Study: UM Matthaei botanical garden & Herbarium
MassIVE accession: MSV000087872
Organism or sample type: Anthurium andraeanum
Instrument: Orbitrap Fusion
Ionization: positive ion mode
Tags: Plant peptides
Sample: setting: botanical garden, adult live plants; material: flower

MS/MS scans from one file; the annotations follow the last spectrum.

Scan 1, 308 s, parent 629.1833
{{130.943, 4}|{313.724, 6}|{363.086, 8} (C21H15O6+)|{393.095, 12} (C20H18NaO7+)|{447.111, 9} (C16H24NaO13+)|{465.116, 56} (C23H22NaO9+)|{483.126, 100} (C23H24NaO10+)|{509.145, 6}|{629.186, 53} (precursor)}
Scan 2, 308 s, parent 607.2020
{{71.050, 12} (C4H7O+)|{85.029, 17} (C4H5O2+)|{129.054, 5} (C6H9O3+)|{299.092, 3} (C17H15O5+)|{311.091, 63} (C18H15O5+)|{337.107, 3} (C20H17O5+)|{341.102, 100} (C19H17O6+)|{351.121, 5}|{365.101, 78} (C21H17O6+)|{377.101, 7}|{379.118, 4} (C22H19O6+)|{389.102, 8}|{395.112, 33} (C22H19O7+)|{407.112, 29}|{425.123, 42} (C23H21O8+)|{443.133, 44} (C23H23O9+)|{461.145, 10}}
Scan 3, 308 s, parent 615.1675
{{242.772, 5}|{296.725, 6}|{338.050, 10}|{393.093, 23} (C20H18NaO7+)|{465.114, 59} (C23H22NaO9+)|{483.125, 100} (C23H24NaO10+)|{495.125, 7} (C24H24NaO10+)|{609.147, 6}|{615.166, 93} (precursor)}
Scan 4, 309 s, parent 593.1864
{{73.029, 4}|{299.091, 2} (C17H15O5+)|{311.091, 27} (C18H15O5+)|{337.106, 3} (C20H17O5+)|{341.101, 100} (C19H17O6+)|{351.122, 3} (C21H19O5+)|{365.101, 46} (C21H17O6+)|{377.101, 3}|{389.101, 4}|{395.112, 12} (C22H19O7+)|{407.112, 12}|{425.122, 15} (C23H21O8+)|{443.133, 14} (C23H23O9+)|{461.144, 3}}
Scan 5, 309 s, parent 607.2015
{{71.050, 12} (C4H7O+)|{85.029, 16} (C4H5O2+)|{129.055, 4} (C6H9O3+)|{299.092, 4} (C17H15O5+)|{311.091, 64} (C18H15O5+)|{337.106, 3} (C20H17O5+)|{341.101, 100} (C19H17O6+)|{351.122, 5} (C21H19O5+)|{365.101, 77} (C21H17O6+)|{377.102, 5}|{379.118, 3} (C22H19O6+)|{389.102, 8}|{395.112, 33} (C22H19O7+)|{407.112, 31}|{425.122, 42} (C23H21O8+)|{443.133, 39} (C23H23O9+)|{461.145, 8}}
Scan 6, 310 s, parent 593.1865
{{73.029, 5}|{311.091, 28} (C18H15O5+)|{337.105, 3}|{341.101, 100} (C19H17O6+)|{351.122, 2} (C21H19O5+)|{365.102, 52} (C21H17O6+)|{377.099, 3}|{389.102, 4}|{395.112, 13} (C22H19O7+)|{407.112, 11}|{425.122, 17} (C23H21O8+)|{443.133, 17} (C23H23O9+)|{461.144, 3}}
Scan 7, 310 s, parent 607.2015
{{71.050, 10} (C4H7O+)|{85.029, 15} (C4H5O2+)|{129.055, 4} (C6H9O3+)|{299.091, 3} (C17H15O5+)|{311.091, 61} (C18H15O5+)|{337.107, 4} (C20H17O5+)|{341.101, 100} (C19H17O6+)|{351.121, 5}|{365.101, 76} (C21H17O6+)|{377.099, 6}|{379.119, 4} (C22H19O6+)|{389.101, 7}|{395.112, 35} (C22H19O7+)|{407.112, 31}|{425.122, 44} (C23H21O8+)|{443.133, 40} (C23H23O9+)|{461.143, 11}}
Scan 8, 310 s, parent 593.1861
{{73.029, 5} (C3H5O2+)|{311.091, 25} (C18H15O5+)|{337.107, 2}|{341.102, 100} (C19H17O6+)|{351.121, 2}|{365.101, 45} (C21H17O6+)|{377.102, 3}|{389.101, 4}|{395.113, 12} (C22H19O7+)|{407.111, 10}|{425.123, 18} (C23H21O8+)|{443.132, 14} (C23H23O9+)|{461.149, 2}}

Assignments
1 (629.1833): embinin, COc1ccc(-c2cc(=O)c3c(O)c(C4OC(CO)C(O)C(O)C4OC4OC(C)C(O)C(O)C4O)c(OC)cc3o2)cc1 or a close isomer (C29H34O14, [M+Na]+).
Possible structures for C29H34O14 [M+Na]+ (probability): embinin, COc1ccc(-c2cc(=O)c3c(O)c(C4OC(CO)C(O)C(O)C4OC4OC(C)C(O)C(O)C4O)c(OC)cc3o2)cc1: 0.38; other: 0.62
2 (607.2020): embinin, C29H34O14, [M+H]+, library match (level 2). SMILES COc1ccc(-c2cc(=O)c3c(O)c(C4OC(CO)C(O)C(O)C4OC4OC(C)C(O)C(O)C4O)c(OC)cc3o2)cc1 A positional isomer or stereoisomer could give the same spectrum.
3 (615.1675): C28H32NaO14+; most likely C28H32O14 as [M+Na]+. No structure assigned. Estimated probability 0.98.
4 (593.1864): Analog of embinin (COc1ccc(-c2cc(=O)c3c(O)c(C4OC(CO)C(O)C(O)C4OC4OC(C)C(O)C(O)C4O)c(OC)cc3o2)cc1); mass difference -14.0157, -CH2. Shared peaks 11, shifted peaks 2. That gives C28H32O14 ([M+H]+). Probably one CH2 fewer (demethylated form or lower homolog); the site is not known.
5 (607.2015): embinin, C29H34O14, [M+H]+, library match (level 2). SMILES COc1ccc(-c2cc(=O)c3c(O)c(C4OC(CO)C(O)C(O)C4OC4OC(C)C(O)C(O)C4O)c(OC)cc3o2)cc1 Stereochemistry is not determined. Belongs to Phenylpropanoids and polyketides > Flavonoids.
6 (593.1865): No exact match. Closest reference: embinin, COc1ccc(-c2cc(=O)c3c(O)c(C4OC(CO)C(O)C(O)C4OC4OC(C)C(O)C(O)C4O)c(OC)cc3o2)cc1 ([M+H]+ 607.2021), shifted by -14.0157 (-CH2). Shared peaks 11, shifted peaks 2. That gives C28H32O14 ([M+H]+). Probably one CH2 fewer (demethylated form or lower homolog); the site is not known.
7 (607.2015): [M+H]+, C29H34O14, COc1ccc(-c2cc(=O)c3c(O)c(C4OC(CO)C(O)C(O)C4OC4OC(C)C(O)C(O)C4O)c(OC)cc3o2)cc1, embinin [level 2] Regioisomers cannot be ruled out by MS2.
8 (593.1861): C28H33O14+; most likely C28H32O14 as [M+H]+. No structure assigned. Likely class: Flavonoids.
Possible structures for C28H32O14 [M+H]+ (probability): COc1ccc(-c2cc(=O)c3c(O)c(C4OC(CO)C(O)C(O)C4OC4OCC(O)C(O)C4O)c(OC)cc3o2)cc1 (in silico): 0.16; other: 0.84
